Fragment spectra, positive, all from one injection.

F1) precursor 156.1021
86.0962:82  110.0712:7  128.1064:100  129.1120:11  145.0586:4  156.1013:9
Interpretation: The ion is C8H14NO2+. This ion alone may not settle the call. Estimated probability 0.98. tR 165 s.

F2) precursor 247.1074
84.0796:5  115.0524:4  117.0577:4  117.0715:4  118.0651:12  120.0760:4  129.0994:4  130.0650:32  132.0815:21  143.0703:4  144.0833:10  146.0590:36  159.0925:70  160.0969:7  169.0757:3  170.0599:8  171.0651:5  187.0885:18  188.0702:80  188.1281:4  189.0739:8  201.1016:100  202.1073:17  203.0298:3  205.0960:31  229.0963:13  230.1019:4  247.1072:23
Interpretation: The precursor loses CH2O2 (formic acid (or H2O + CO)) to 201.1016. Characteristic ions: 159.0925 tryptophan immonium, 130.0650 indolylmethyl (quinolinium). [M+H]+, C13H14N2O3, CC(=O)NC(Cc1c[nH]c2ccccc12)C(=O)O, N-Acetyltryptophan [level 2]. tR 186 s.

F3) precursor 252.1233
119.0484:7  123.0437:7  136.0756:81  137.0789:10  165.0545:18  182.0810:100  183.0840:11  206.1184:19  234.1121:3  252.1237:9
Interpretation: Peaks explained: 206.1184 C12H16NO2+, 182.0810 C9H12NO3+, 136.0756 C8H10NO+. Neutral formula C13H17NO4 ([M+H]+); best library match Tyr-C4:0, SMILES CCCC(=O)NC(Cc1ccc(O)cc1)C(=O)O. tR 171 s.

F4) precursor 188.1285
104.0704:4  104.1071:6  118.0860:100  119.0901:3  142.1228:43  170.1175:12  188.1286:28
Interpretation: Fragments: 142.1228 C8H16NO+, 118.0860 C5H12NO2+. Likely formula C9H17NO3 ([M+H]+, ion C9H18NO3+). Estimated probability 0.99. tR 178 s.

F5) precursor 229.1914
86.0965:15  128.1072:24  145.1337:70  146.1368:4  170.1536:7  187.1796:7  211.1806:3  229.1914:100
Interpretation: Peaks explained: 211.1806 C12H23N2O+, 187.1796 C10H23N2O+, 170.1536 C10H20NO+, 145.1337 C7H17N2O+, 128.1072 C7H14NO+, 86.0965 C5H12N+. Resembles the [M+H]+ spectrum of a known compound (CCC(=O)NCCCCCNC(C)=O, m/z 201.1598); the precursor differs by +C2H4. Ion C12H25N2O2+, neutral C12H24N2O2. tR 184 s.

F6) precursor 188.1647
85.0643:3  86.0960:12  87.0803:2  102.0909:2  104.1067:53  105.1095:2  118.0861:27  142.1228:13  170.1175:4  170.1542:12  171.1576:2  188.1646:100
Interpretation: Peaks explained: 142.1228 C8H16NO+, 118.0861 C5H12NO2+, 104.1067 C5H14NO+. Likely formula C10H21NO2 ([M+H]+, ion C10H22NO2+). Estimated probability 0.78. tR 180 s.
Ranked candidates for C10H21NO2 [M+H]+: N-(5-hydroxypentyl)pentanamide, CCCCC(=O)NCCCCCO: 0.13; N-(5-hydroxypentyl)-3-methylbutanamide, CC(C)CC(=O)NCCCCCO: 0.03; CC(C)CC(=O)OCCCCCN (in silico): 0.03; other: 0.81

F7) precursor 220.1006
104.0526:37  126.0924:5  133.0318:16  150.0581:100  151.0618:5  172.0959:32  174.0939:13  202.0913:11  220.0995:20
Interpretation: Neutral losses: CH4S (methanethiol) to 172.0959. [M+H]+ of Met-C4:0 (C9H17NO3S); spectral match. C(=O)(CCC)NC(CCSC)C(=O)O. tR 178 s.

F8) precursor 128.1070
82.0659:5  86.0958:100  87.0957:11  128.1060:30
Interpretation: Fragments: 86.0958 C5H12N+, 82.0659 C5H8N+. Likely formula C7H13NO ([M+H]+, ion C7H14NO+). Estimated probability 0.97. tR 166 s.
Ranked candidates for C7H13NO [M+H]+: 1-acetylpiperidine, CC(=O)N1CCCCC1: 0.19; other: 0.81

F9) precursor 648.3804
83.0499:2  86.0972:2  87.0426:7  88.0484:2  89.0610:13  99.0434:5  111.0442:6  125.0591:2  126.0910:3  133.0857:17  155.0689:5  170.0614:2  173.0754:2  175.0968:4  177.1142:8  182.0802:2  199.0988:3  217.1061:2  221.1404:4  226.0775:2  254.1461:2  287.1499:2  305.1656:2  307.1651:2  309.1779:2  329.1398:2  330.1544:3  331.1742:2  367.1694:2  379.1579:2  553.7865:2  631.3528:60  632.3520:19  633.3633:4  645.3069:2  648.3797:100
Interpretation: Likely formula C28H54O15 ([M+NH4]+, ion C28H58NO15+). Estimated probability 0.91. tR 186 s.
Ranked candidates for C28H54O15 [M+NH4]+: OCCOCCOCCOCCOCCOCCOC1COC2C(OCCOCCOCCOCCOCCO)COC12 (in silico): 0.08; O=C(O)CCCCC(=O)OCCOCCOCCOCCOCCOCCOCCOCCOCCOCCOCCO: 0.05; other: 0.87

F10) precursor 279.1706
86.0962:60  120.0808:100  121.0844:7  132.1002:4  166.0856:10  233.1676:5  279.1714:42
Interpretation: Diagnostic: 120.0808 phenylalanine immonium, 86.0962 leucine/isoleucine immonium. Putatively H-Phe-Leu-OH (C15H22N2O3, [M+H]+): CC(C)CC(NC(=O)C(N)Cc1ccccc1)C(=O)O Could also be Phenylalanylisoleucine (CCC(C)C(NC(=O)C(N)Cc1ccccc1)C(=O)O). tR 180 s.

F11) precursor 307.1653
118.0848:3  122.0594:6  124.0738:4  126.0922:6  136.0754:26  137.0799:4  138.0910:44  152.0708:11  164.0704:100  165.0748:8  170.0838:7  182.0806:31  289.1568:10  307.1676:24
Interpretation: Fragment formulas: 182.0806 C9H12NO3+, 164.0704 C9H10NO2+, 152.0708 C8H10NO2+, 138.0910 C8H12NO+, 136.0754 C8H10NO+, 126.0922 C7H12NO+. The ion is C16H23N2O4+. Estimated probability 0.99. tR 187 s.

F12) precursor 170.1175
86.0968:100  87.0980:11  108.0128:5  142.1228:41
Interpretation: Fragment formulas: 142.1228 C8H16NO+, 86.0968 C5H12N+. Likely formula C9H15NO2 ([M+H]+, ion C9H16NO2+). Estimated probability 0.91. tR 185 s.

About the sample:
Species: Homo sapiens
Mass spectrometer: maXis impact HD
Preparation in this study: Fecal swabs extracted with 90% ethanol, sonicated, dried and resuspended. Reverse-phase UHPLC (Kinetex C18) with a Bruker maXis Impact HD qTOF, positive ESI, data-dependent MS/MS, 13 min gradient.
Material: stool (fecal swab)
Method: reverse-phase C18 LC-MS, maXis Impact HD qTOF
Extract: 90% ethanol-water
Project: American Gut Phase 1 - Metabolomics
Accession: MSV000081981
